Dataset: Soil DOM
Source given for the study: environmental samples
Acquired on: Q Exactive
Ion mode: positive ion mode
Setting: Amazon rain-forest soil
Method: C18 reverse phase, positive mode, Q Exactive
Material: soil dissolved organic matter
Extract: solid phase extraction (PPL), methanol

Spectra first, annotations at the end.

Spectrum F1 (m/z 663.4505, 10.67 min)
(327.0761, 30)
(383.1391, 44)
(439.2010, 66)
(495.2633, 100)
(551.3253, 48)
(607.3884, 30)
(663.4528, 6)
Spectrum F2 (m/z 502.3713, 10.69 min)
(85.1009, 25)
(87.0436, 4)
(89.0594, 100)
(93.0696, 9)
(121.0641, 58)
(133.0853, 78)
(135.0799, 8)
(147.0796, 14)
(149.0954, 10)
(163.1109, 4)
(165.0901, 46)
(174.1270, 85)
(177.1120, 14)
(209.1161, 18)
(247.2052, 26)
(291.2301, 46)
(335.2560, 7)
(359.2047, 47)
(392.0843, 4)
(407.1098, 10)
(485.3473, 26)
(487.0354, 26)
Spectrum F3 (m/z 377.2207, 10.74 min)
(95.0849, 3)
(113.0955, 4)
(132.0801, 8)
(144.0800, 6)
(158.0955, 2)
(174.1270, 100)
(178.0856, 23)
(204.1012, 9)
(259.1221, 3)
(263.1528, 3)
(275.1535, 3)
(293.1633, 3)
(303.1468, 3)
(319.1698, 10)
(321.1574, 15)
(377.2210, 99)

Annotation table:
F1 (663.4505): Ion formula C42H64O4P+; adduct and structure open.
F2 (502.3713): Ion formula C27H52NO7+; adduct and structure open.
F3 (377.2207): Ion formula C24H29N2O2+; adduct and structure open.
